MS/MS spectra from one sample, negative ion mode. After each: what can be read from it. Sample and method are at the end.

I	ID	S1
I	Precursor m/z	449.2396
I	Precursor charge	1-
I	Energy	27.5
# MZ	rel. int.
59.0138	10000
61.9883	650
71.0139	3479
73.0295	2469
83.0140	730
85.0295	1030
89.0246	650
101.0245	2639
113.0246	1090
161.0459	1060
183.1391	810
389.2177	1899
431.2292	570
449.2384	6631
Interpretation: Ion formula C21H37O10-; adduct and structure open. Class: Prenol lipids. Estimated probability 0.99.
Assigned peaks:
  449.2384 = precursor
  431.2292 = C21H35O9- (loss of H2O)
  389.2177 = C19H33O8- (loss of C2H4O2)
  183.1391 = C11H19O2-
  161.0459 = C6H9O5-
  113.0246 = C5H5O3-
  101.0245 = C4H5O3-
  89.0246 = C3H5O3-
  85.0295 = C4H5O2-
  83.0140 = C4H3O2-
  73.0295 = C3H5O2-
  71.0139 = C3H3O2-
  59.0138 = C2H3O2-

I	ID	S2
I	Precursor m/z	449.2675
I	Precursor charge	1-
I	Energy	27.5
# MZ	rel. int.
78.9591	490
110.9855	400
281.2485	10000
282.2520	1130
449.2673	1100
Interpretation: C22H42O7P-; most likely C22H43O7P as [M-H]-. No structure assigned. Class: Glycerophospholipids. Estimated probability 0.99.
Assigned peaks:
  449.2673 = precursor
  281.2485 = C18H33O2-
  110.9855 = CH4O4P-
  78.9591 = O3P-
Candidates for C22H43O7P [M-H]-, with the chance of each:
  CCCCCCCCC=CCCCCCCCC(=O)OCC(O)COP(=O)(O)OC: 0.47
  CCCCCCCCC=CCCCCCCCC(=O)OC(CO)COP(=O)(O)OC: 0.17
  (2-methoxy-3-phosphonooxypropyl) (Z)-octadec-9-enoate, CCCCCCCCC=CCCCCCCCC(=O)OCC(COP(=O)(O)O)OC: 0.04
  something else: 0.32

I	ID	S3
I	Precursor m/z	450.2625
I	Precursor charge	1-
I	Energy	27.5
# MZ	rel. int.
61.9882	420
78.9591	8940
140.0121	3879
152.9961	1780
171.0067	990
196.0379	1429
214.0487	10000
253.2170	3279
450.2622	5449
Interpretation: [M-H]- of LPE 16:1, C21H42NO7P (rule-based lipid annotation).
Assigned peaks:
  450.2622 = precursor
  253.2170 = C16H29O2-
  214.0487 = C5H13NO6P-
  196.0379 = C5H11NO5P-
  171.0067 = C3H8O6P-
  152.9961 = C3H6O5P-
  140.0121 = C2H7NO4P-
  78.9591 = O3P-

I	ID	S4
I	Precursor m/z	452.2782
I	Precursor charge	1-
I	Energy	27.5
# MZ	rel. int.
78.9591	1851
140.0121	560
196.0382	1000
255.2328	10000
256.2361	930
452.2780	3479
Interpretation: [M-H]- of LPE 16:0, C21H44NO7P (rule-based lipid annotation). The spectrum gives chain length, not branching or attachment site.
Assigned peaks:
  452.2780 = precursor
  255.2328 = C16H31O2-
  196.0382 = C5H11NO5P-
  140.0121 = C2H7NO4P-
  78.9591 = O3P-

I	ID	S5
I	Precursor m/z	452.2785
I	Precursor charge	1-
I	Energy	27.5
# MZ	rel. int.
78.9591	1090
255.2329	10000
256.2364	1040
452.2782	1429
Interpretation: Level 3: LPE 16:0 | C21H44NO7P | [M-H]-. The spectrum gives chain length, not branching or attachment site.
Assigned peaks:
  452.2782 = precursor
  255.2329 = C16H31O2-
  78.9591 = O3P-

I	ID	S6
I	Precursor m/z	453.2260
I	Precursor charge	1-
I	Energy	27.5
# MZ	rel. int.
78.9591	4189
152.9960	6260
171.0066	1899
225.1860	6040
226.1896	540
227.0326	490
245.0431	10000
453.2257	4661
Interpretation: lysophosphatidylglycerol; LPG 14:1; C20H39O9P; [M-H]-.
Assigned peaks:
  453.2257 = precursor
  245.0431 = C6H14O8P-
  227.0326 = C6H12O7P-
  225.1860 = C14H25O2-
  171.0066 = C3H8O6P-
  152.9960 = C3H6O5P-
  78.9591 = O3P-

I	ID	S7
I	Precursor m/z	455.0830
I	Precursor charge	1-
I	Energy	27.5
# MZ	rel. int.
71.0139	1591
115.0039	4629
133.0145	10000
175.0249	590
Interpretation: Ion formula probably C19H19O13-. Estimated probability 0.87.
Assigned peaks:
  175.0249 = C6H7O6-
  133.0145 = C4H5O5-
  115.0039 = C4H3O4-
  71.0139 = C3H3O2-

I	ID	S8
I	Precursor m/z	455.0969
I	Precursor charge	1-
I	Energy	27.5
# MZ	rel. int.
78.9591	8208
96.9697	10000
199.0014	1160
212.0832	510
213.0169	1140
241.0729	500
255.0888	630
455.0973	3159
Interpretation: Neutral formula C17H21N4O9P ([M-H]-); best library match flavin mononucleotide, SMILES Cc1cc2nc3c(=O)[nH]c(=O)nc-3n(CC(O)C(O)C(O)COP(=O)(O)O)c2cc1C. A positional isomer or stereoisomer could give the same spectrum. Compound class: Nucleosides, nucleotides, and analogues > Flavin nucleotides.
Assigned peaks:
  455.0973 = precursor
  213.0169 = C5H10O7P- (*CC(O)C(O)C(O)COP(=O)(O)O)
  212.0832 = C12H10N3O-
  199.0014 = C4H8O7P- (*C(O)C(O)C(O)COP(=O)(O)O)
  96.9697 = H2O4P- dihydrogen phosphate
  78.9591 = O3P- metaphosphate

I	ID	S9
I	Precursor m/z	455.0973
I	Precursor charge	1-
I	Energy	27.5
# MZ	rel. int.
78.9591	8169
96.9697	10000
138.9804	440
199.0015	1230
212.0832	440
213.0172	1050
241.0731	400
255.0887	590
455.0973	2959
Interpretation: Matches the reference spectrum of flavin mononucleotide. Formula C17H21N4O9P, ion [M-H]-, structure OP(=O)(O)OCC(O)C(O)C(O)Cn1c2nc(=O)[nH]c(=O)c-2nc2cc(C)c(C)cc21. Class: Nucleosides, nucleotides, and analogues > Flavin nucleotides. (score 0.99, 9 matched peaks).
Assigned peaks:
  455.0973 = precursor
  213.0172 = C5H10O7P- (*CC(O)C(O)C(O)COP(=O)(O)O)
  212.0832 = C12H10N3O-
  199.0015 = C4H8O7P- (*C(O)C(O)C(O)COP(=O)(O)O)
  138.9804 = C2H4O5P-
  96.9697 = H2O4P- dihydrogen phosphate
  78.9591 = O3P- metaphosphate

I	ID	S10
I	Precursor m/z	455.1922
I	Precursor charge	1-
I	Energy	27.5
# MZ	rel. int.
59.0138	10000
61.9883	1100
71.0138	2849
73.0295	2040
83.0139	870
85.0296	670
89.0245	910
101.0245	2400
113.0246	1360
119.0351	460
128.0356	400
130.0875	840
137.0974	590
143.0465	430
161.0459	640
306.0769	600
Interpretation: Ion formula C22H31O10-; adduct and structure open. Estimated probability 0.99.
Assigned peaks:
  161.0459 = C6H9O5-
  137.0974 = C9H13O-
  119.0351 = C4H7O4-
  113.0246 = C5H5O3-
  101.0245 = C4H5O3-
  89.0245 = C3H5O3-
  85.0296 = C4H5O2-
  83.0139 = C4H3O2-
  73.0295 = C3H5O2-
  71.0138 = C3H3O2-
  59.0138 = C2H3O2-

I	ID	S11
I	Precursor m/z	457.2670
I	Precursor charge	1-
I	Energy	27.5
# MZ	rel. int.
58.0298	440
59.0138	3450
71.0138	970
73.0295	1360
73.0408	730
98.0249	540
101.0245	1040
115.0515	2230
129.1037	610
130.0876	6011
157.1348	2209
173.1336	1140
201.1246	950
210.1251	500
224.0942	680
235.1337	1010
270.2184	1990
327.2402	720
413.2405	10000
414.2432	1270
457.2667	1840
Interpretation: C21H37N4O7-; most likely C21H38N4O7 as [M-H]-. No structure assigned. Class: Carboxylic acids and derivatives. Estimated probability 0.96.
Assigned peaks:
  457.2667 = precursor
  413.2405 = C19H33N4O6- (loss of C2H4O)
  327.2402 = C16H31N4O3-
  270.2184 = C14H28N3O2-
  235.1337 = C14H19O3-
  224.0942 = C11H14NO4-
  210.1251 = C10H16N3O2-
  201.1246 = C9H17N2O3-
  173.1336 = C13H17-
  157.1348 = C8H17N2O-
  130.0876 = C6H12NO2-
  129.1037 = C6H13N2O-
  115.0515 = C4H7N2O2-
  101.0245 = C4H5O3-
  98.0249 = C4H4NO2-
  73.0408 = C2H5N2O-
  73.0295 = C3H5O2-
  71.0138 = C3H3O2-
  59.0138 = C2H3O2-
  58.0298 = C2H4NO-

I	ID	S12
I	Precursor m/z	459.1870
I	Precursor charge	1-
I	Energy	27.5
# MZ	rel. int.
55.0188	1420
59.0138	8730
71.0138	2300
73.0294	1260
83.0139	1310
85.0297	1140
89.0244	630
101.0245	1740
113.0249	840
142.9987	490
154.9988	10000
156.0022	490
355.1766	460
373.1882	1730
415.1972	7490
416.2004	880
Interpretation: C21H31O11-; most likely C21H32O11 as [M-H]-. No structure assigned. Estimated probability 0.95.
Assigned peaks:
  415.1972 = C20H31O9- (loss of CO2)
  373.1882 = C18H29O8- (loss of C3H2O3)
  355.1766 = C18H27O7-
  142.9987 = C5H3O5-
  113.0249 = C5H5O3-
  101.0245 = C4H5O3-
  89.0244 = C3H5O3-
  85.0297 = C4H5O2-
  83.0139 = C4H3O2-
  73.0294 = C3H5O2-
  71.0138 = C3H3O2-
  59.0138 = C2H3O2-
  55.0188 = C3H3O-

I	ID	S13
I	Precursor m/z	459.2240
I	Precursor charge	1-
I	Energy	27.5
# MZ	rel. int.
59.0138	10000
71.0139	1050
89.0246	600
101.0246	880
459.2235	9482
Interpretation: C22H35O10-; most likely C22H36O10 as [M-H]-. No structure assigned. Estimated probability 0.97.
Assigned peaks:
  459.2235 = precursor
  101.0246 = C4H5O3-
  89.0246 = C3H5O3-
  71.0139 = C3H3O2-
  59.0138 = C2H3O2-

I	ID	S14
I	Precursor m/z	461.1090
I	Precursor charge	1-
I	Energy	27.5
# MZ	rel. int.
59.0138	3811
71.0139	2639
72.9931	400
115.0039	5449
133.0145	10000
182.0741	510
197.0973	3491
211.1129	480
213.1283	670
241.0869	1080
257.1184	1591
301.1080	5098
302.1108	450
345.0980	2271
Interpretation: C22H21O11- fits the precursor and fragments; [M-H]- of C22H22O11. Structure not assigned.
Assigned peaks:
  345.0980 = C18H17O7-
  301.1080 = C17H17O5-
  257.1184 = C16H17O3-
  241.0869 = C15H13O3-
  213.1283 = C15H17O-
  211.1129 = C15H15O-
  197.0973 = C14H13O-
  133.0145 = C4H5O5-
  115.0039 = C4H3O4-
  72.9931 = C2HO3-
  71.0139 = C3H3O2-
  59.0138 = C2H3O2-

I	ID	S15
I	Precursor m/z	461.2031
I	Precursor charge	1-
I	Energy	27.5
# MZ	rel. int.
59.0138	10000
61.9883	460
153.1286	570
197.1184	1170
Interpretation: Ion formula C21H33O11-; adduct and structure open. Estimated probability 0.98.
Assigned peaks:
  197.1184 = C11H17O3-
  153.1286 = C10H17O-
  59.0138 = C2H3O2-

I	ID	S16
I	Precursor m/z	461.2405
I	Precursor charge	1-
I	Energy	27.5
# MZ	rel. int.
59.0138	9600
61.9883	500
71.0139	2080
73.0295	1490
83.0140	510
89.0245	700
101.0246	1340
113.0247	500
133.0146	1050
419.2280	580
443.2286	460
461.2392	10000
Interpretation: Ion formula C22H37O10-; adduct and structure open. Estimated probability 0.97.
Assigned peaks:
  461.2392 = precursor
  443.2286 = C22H35O9- (loss of H2O)
  419.2280 = C20H35O9- (loss of C2H2O)
  133.0146 = C4H5O5-
  113.0247 = C5H5O3-
  101.0246 = C4H5O3-
  89.0245 = C3H5O3-
  83.0140 = C4H3O2-
  73.0295 = C3H5O2-
  71.0139 = C3H3O2-
  59.0138 = C2H3O2-

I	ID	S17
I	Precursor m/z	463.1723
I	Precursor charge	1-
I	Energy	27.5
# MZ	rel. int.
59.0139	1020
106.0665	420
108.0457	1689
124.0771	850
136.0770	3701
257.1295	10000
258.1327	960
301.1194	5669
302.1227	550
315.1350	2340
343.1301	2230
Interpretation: C22H27N2O9-; most likely C22H28N2O9 as [M-H]-. No structure assigned. Estimated probability 0.98.
Assigned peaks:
  343.1301 = C18H19N2O5-
  315.1350 = C17H19N2O4-
  301.1194 = C16H17N2O4-
  257.1295 = C15H17N2O2-
  136.0770 = C8H10NO-
  124.0771 = C7H10NO-
  108.0457 = C6H6NO-
  106.0665 = C7H8N-
  59.0139 = C2H3O2-

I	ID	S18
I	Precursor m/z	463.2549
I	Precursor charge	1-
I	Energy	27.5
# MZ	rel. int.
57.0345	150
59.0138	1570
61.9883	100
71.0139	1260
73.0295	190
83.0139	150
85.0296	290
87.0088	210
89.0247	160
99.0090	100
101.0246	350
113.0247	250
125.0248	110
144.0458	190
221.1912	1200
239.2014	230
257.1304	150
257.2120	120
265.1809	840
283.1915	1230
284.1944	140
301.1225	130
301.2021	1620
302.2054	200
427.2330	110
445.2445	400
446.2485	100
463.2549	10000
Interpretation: C22H39O10-; most likely C22H40O10 as [M-H]-. No structure assigned. Estimated probability 0.98.
Assigned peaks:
  463.2549 = precursor
  445.2445 = C22H37O9- (loss of H2O)
  427.2330 = C22H35O8- (loss of 2 H2O)
  301.2021 = C16H29O5-
  283.1915 = C16H27O4-
  265.1809 = C16H25O3-
  257.2120 = C15H29O3-
  239.2014 = C15H27O2-
  221.1912 = C15H25O-
  125.0248 = C6H5O3-
  113.0247 = C5H5O3-
  101.0246 = C4H5O3-
  99.0090 = C4H3O3-
  89.0247 = C3H5O3-
  87.0088 = C3H3O3-
  85.0296 = C4H5O2-
  83.0139 = C4H3O2-
  73.0295 = C3H5O2-
  71.0139 = C3H3O2-
  59.0138 = C2H3O2-
  57.0345 = C3H5O-

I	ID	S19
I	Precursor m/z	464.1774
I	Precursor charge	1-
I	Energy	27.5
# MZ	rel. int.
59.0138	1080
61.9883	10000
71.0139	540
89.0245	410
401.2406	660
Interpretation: The ion is best explained as C19H30NO12-.
Assigned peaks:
  89.0245 = C3H5O3-
  71.0139 = C3H3O2-
  59.0138 = C2H3O2-

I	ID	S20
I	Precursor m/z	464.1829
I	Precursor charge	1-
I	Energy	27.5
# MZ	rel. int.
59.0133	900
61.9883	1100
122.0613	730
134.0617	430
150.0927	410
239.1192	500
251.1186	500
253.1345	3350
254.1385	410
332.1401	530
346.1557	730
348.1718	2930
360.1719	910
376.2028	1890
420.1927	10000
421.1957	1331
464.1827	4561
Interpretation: Ion formula C25H26N3O6-; adduct and structure open. Class: Tetrapyrroles and derivatives. Estimated probability 0.99.
Assigned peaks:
  464.1827 = precursor
  420.1927 = C24H26N3O4- (loss of CO2)
  376.2028 = C23H26N3O2- (loss of C2O4)
  360.1719 = C22H22N3O2-
  348.1718 = C21H22N3O2-
  346.1557 = C21H20N3O2-
  332.1401 = C20H18N3O2-
  253.1345 = C16H17N2O-
  251.1186 = C16H15N2O-
  239.1192 = C15H15N2O-
  150.0927 = C9H12NO-
  134.0617 = C8H8NO-
  122.0613 = C7H8NO-
  59.0133 = C2H3O2-

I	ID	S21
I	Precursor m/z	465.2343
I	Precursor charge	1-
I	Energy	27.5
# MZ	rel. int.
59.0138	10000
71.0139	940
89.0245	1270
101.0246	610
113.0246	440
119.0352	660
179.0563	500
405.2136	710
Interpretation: Ion formula C21H37O11-; adduct and structure open. Estimated probability 0.99.
Assigned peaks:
  405.2136 = C19H33O9- (loss of C2H4O2)
  179.0563 = C6H11O6-
  119.0352 = C4H7O4-
  113.0246 = C5H5O3-
  101.0246 = C4H5O3-
  89.0245 = C3H5O3-
  71.0139 = C3H3O2-
  59.0138 = C2H3O2-

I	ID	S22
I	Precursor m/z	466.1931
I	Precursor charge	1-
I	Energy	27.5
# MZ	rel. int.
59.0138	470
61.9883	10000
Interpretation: Precursor ion composition C19H32NO12-; no structure assigned.
Assigned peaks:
  59.0138 = C2H3O2-

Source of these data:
Study organism: Carica papaya
Instrument: Q Exactive
Study: Reference metabolome of Carica papaya, several tissues, redundant spectra removed
